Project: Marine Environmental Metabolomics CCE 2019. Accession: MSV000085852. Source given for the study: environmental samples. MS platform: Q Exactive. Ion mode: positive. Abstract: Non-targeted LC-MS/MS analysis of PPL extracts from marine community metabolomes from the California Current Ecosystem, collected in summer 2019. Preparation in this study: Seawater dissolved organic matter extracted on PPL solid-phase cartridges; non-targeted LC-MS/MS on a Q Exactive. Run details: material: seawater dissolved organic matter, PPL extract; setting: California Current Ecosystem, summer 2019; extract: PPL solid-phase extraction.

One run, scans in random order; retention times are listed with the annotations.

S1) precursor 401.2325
93.070 <664> "C7H9+"
95.086 <748> "C7H11+"
107.086 <717> "C8H11+"
119.086 <665> "C9H11+"
121.101 <700> "C9H13+"
133.101 <774> "C10H13+"
309.148 <709>
309.185 <643>
323.199 <840>
341.211 <912>
369.168 <684>
369.206 <999> "C23H29O4+ loss of CH4O"
383.224 <667> "C24H31O4+ loss of H2O"
401.232 <934> "C24H33O5+ precursor"
S2) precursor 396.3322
85.102 <187> "C6H13+"
89.060 <999> "C4H9O2+"
133.086 <635> "C6H13O3+"
151.096 <59> "C6H15O4+"
177.112 <99> "C8H17O4+"
239.149 <465> "C10H23O6+"
287.164 <53>
347.185 <51>
379.305 <180> "C20H43O6+ loss of NH3"
S3) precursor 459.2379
81.071 <271> "C6H9+"
93.071 <289> "C7H9+"
95.086 <292> "C7H11+"
97.065 <248> "C6H9O+"
105.071 <270> "C8H9+"
107.086 <265> "C8H11+"
109.065 <339> "C7H9O+"
119.086 <359> "C9H11+"
121.101 <322> "C9H13+"
133.101 <275> "C10H13+"
145.101 <309> "C11H13+"
159.117 <278> "C12H15+"
161.096 <287> "C11H13O+"
459.238 <999> "C26H35O7+ precursor"
S4) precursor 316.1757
145.101 <281> "C11H13+"
149.096 <297> "C10H13O+"
165.091 <754> "C10H13O2+"
189.091 <466> "C12H13O2+"
191.107 <177> "C12H15O2+"
205.122 <999> "C13H17O2+"
221.117 <701> "C13H17O3+ loss of C2H9NO3"
223.133 <280> "C13H19O3+ loss of C2H7NO3"
225.112 <471> "C12H17O4+ loss of C3H9NO2"
235.097 <391> "C13H15O4+ loss of C2H11NO2"
249.112 <561> "C14H17O4+ loss of CH9NO2"
267.123 <968> "C14H19O5+ loss of CH7NO"
285.133 <379> "C14H21O6+ loss of CH5N"
299.149 <310> "C15H23O6+ loss of NH3"
S5) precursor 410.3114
85.102 <250> "C6H13+"
89.060 <864> "C4H9O2+"
103.076 <54> "C5H11O2+"
117.055 <999> "C5H9O3+"
133.086 <495> "C6H13O3+"
161.081 <79> "C7H13O4+"
177.113 <71> "C8H17O4+"
239.149 <190> "C10H23O6+"
243.232 <46> "C15H31O2+"
267.144 <128> "C11H23O7+"
301.180 <69>
329.175 <40>
361.201 <96>
393.322 <211>
S6) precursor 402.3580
89.060 <179>
133.086 <69>
151.097 <174> "C6H15O4+"
283.263 <999> "C18H35O2+"
305.269 <182> "C17H37O4+ loss of C6H11N"
402.358 <215> "C23H48NO4+ precursor"
S7) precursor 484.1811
297.112 <282>
325.107 <308> "C19H17O5+"
343.119 <322> "C19H19O6+"
357.135 <374> "C20H21O6+"
371.111 <268>
385.127 <442>
389.126 <324> "C20H21O8+ loss of C2H9NO3"
403.141 <590> "C21H23O8+ loss of CH7NO3"
413.117 <268>
421.154 <387>
431.131 <781>
449.146 <999> "C22H25O10+ loss of H2O + NH3"
467.158 <470> "C22H27O11+ loss of NH3"
484.185 <511> "C22H30NO11+ precursor"
S8) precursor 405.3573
85.102 <161> "C6H13+"
89.060 <999>
97.102 <44> "C7H13+"
133.086 <378>
151.096 <96> "C6H15O4+"
195.123 <151> "C8H19O5+"
S9) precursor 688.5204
81.071 <168> "C6H9+"
89.060 <999> "C4H9O2+"
93.070 <90> "C7H9+"
95.086 <204> "C7H11+"
97.102 <90> "C7H13+"
107.086 <89> "C8H11+"
109.102 <102> "C8H13+"
111.081 <103> "C7H11O+"
121.102 <189> "C9H13+"
133.086 <653> "C6H13O3+"
135.117 <153> "C10H15+"
177.112 <245> "C8H17O4+"
503.303 <87>
547.473 <606>
S10) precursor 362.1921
88.076 <84> "C4H10NO+"
110.060 <123> "C6H8NO+"
124.076 <112> "C7H10NO+"
134.060 <143> "C8H8NO+"
194.081 <126> "C10H12NO3+"
235.109 <141> "C12H15N2O3+"
303.156 <114> "C13H23N2O6+ loss of C2H5NO"
304.140 <100> "C13H22NO7+ loss of C2H6N2"
309.096 <110>
312.156 <135> "C14H22N3O5+ loss of CH6O2"
330.168 <181> "C14H24N3O6+ loss of CH4O"
344.119 <93>
345.166 <149> "C15H25N2O7+ loss of NH3"
362.195 <999> "C15H28N3O7+ precursor"
S11) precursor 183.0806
95.050 <63> "C6H7O+ loss of C7H4"
105.034 <999> "C7H5O+ loss of C6H6"
113.964 <143>
131.975 <43>
183.081 <188> "C13H11O+ precursor"
S12) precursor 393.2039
107.086 <169> "C8H11+"
119.086 <182> "C9H11+"
157.101 <157> "C12H13+"
171.117 <169> "C13H15+"
185.132 <165> "C14H17+"
213.128 <181> "C15H17O+"
241.123 <191> "C16H17O2+"
255.138 <198> "C17H19O2+"
283.134 <192> "C18H19O3+"
301.145 <192> "C18H21O4+ loss of C5H9Na"
315.197 <147> "C20H27O3+ loss of C3H3NaO"
343.192 <164> "C21H27O4+ loss of C2H3Na"
361.163 <192>
393.204 <999> "C23H30NaO4+ precursor"
S13) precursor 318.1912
107.086 <45> "C8H11+"
149.096 <77> "C10H13O+"
167.107 <121> "C10H15O2+"
177.091 <101>
195.102 <759>
205.086 <63> "C12H13O3+"
209.117 <128> "C12H17O3+"
237.112 <771> "C13H17O4+ loss of C2H11NO2"
269.138 <999> "C14H21O5+ loss of CH7NO"
S14) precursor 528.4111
85.102 <167> "C6H13+"
87.045 <61> "C4H7O2+"
89.060 <999> "C4H9O2+"
93.070 <67> "C7H9+"
105.070 <61> "C8H9+"
109.102 <86> "C8H13+"
119.086 <64> "C9H11+"
121.102 <80> "C9H13+"
133.086 <532> "C6H13O3+"
133.102 <77> "C10H13+"
135.081 <62> "C9H11O+"
149.097 <64> "C10H13O+"
177.112 <135> "C8H17O4+"
511.386 <70> "C26H55O9+ loss of NH3"
S15) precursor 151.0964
83.061 <46>
89.060 <999> "C4H9O2+ loss of C2H6O2"
109.076 <118>
110.072 <123>
111.080 <149>
134.071 <76>
151.098 <214> "C6H15O4+ precursor"
S16) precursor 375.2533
127.112 <103> "C8H15O+"
191.107 <177> "C12H15O2+"
205.122 <70> "C13H17O2+"
219.137 <30>
220.146 <205> "C14H20O2+•"
221.154 <27> "C14H21O2+"
255.139 <26>
277.180 <31> "C17H25O3+ loss of C6H10O"
283.133 <21>
289.180 <97> "C18H25O3+ loss of C5H10O"
315.159 <26>
343.191 <28>
357.244 <21> "C23H33O3+ loss of H2O"
375.254 <999> "C23H35O4+ precursor"
S17) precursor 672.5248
85.102 <44> "C6H13+"
87.044 <70> "C4H7O2+"
89.060 <999> "C4H9O2+"
133.086 <907> "C6H13O3+"
177.112 <256> "C8H17O4+"
459.281 <199> "C20H43O11+"
667.838 <46>
S18) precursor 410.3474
85.102 <144> "C6H13+"
89.060 <398>
103.076 <63> "C5H11O2+"
117.055 <999> "C5H9O3+"
133.086 <185>
161.081 <77> "C7H13O4+"
215.201 <43> "C13H27O2+"
239.149 <53>
267.144 <83>
393.321 <61>
S19) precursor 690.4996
85.102 <186> "C6H13+"
87.045 <93> "C4H7O2+"
89.060 <999> "C4H9O2+"
117.091 <83> "C6H13O2+"
133.086 <518> "C6H13O3+"
177.112 <150> "C8H17O4+"
215.200 <56> "C13H27O2+"
258.279 <52> "C16H36NO+"
259.227 <46> "C15H31O3+"

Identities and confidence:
S1 (401.2325): The ion is C24H33O5+. Estimated probability 0.95. tR 10.30 min.
Ranked candidates for C24H32O5 [M+H]+: 0.25 COC(=O)C1C=C2CC(=O)CCC2(C)C2CCC3(C)C(CCC34CCC(=O)O4)C12; 0.75 none of these
S2 (396.3322): Likely formula C20H42O6 ([M+NH4]+, ion C20H46NO6+). Class: Organooxygen compounds. Estimated probability 0.94. tR 10.32 min.
Ranked candidates for C20H42O6 [M+NH4]+: 0.52 2-[2-[2-[2-(2-decoxyethoxy)ethoxy]ethoxy]ethoxy]ethanol, CCCCCCCCCCOCCOCCOCCOCCOCCO; 0.06 CCCCC(C)CCCCOCCOCCOCCOCCOCCO; 0.05 CCCCCCC(C)CCOCCOCCOCCOCCOCCO; 0.04 CC(C)CCCCCCCOCCOCCOCCOCCOCCO; 0.04 CCCCCC(C)CCCOCCOCCOCCOCCOCCO; 0.29 none of these
S3 (459.2379): The ion is C26H35O7+. tR 10.23 min.
S4 (316.1757): Likely formula C15H22O6 ([M+NH4]+, ion C15H26NO6+). Estimated probability 0.99. tR 8.54 min.
S5 (410.3114): Likely formula C20H40O7 ([M+NH4]+, ion C20H44NO7+). tR 10.50 min.
S6 (402.3580): Best ion formula, uncertain: C23H48NO4+. Estimated probability 0.74. tR 10.34 min.
S7 (484.1811): The ion is C22H30NO11+. tR 3.91 min.
S8 (405.3573): The ion is C23H49O5+. Class: Organooxygen compounds. tR 11.56 min.
S9 (688.5204): Likely formula C34H70O12 ([M+NH4]+, ion C34H74NO12+). Class: Organooxygen compounds. tR 10.71 min.
Ranked candidates for C34H70O12 [M+NH4]+: 0.50 CCCCCCCCCCCCOCCOCCOCCOCCOCCOCCOCCOCCOCCOCCOCCO; 0.50 none of these
S10 (362.1921): The ion is C15H28N3O7+. tR 0.94 min.
S11 (183.0806): The ion is C13H11O+. Class: Benzene and substituted derivatives. Estimated probability 0.98. tR 9.58 min.
S12 (393.2039): The ion is C23H30NaO4+. This ion alone may not settle the call. tR 9.81 min.
S13 (318.1912): Likely formula C15H24O6 ([M+NH4]+, ion C15H28NO6+). Estimated probability 0.99. tR 9.00 min.
S14 (528.4111): Likely formula C26H54O9 ([M+NH4]+, ion C26H58NO9+). Class: Organooxygen compounds. Estimated probability 0.95. tR 10.31 min.
Ranked candidates for C26H54O9 [M+NH4]+: 0.46 CCCCCCCCCCOCCOCCOCCOCCOCCOCCOCCOCCO; 0.05 CC(C)CCCCCCCOCCOCCOCCOCCOCCOCCOCCOCCO; 0.49 none of these
S15 (151.0964): The ion is C6H15O4+. Class: Organooxygen compounds. May be an in-source fragment. tR 10.87 min.
S16 (375.2533): The ion is C23H35O4+. Estimated probability 1.00. tR 10.09 min.
S17 (672.5248): Likely formula C34H70O11 ([M+NH4]+, ion C34H74NO11+). Class: Organooxygen compounds. Estimated probability 0.92. tR 11.17 min.
Ranked candidates for C34H70O11 [M+NH4]+: 0.28 CCCCCCCCCCCCCCOCCOCCOCCOCCOCCOCCOCCOCCOCCOCCO; 0.05 CCCCCCCCCCCCC(C)OCCOCCOCCOCCOCCOCCOCCOCCOCCOCCO (in silico); 0.67 none of these
S18 (410.3474): Likely formula C21H44O6 ([M+NH4]+, ion C21H48NO6+). Class: Organooxygen compounds. Estimated probability 0.97. tR 10.48 min.
S19 (690.4996): Likely formula C33H68O13 ([M+NH4]+, ion C33H72NO13+). Class: Organooxygen compounds. Estimated probability 0.96. tR 9.98 min.
Ranked candidates for C33H68O13 [M+NH4]+: 0.49 CCCCCCCCCOCCOCCOCCOCCOCCOCCOCCOCCOCCOCCOCCOCCO; 0.51 none of these
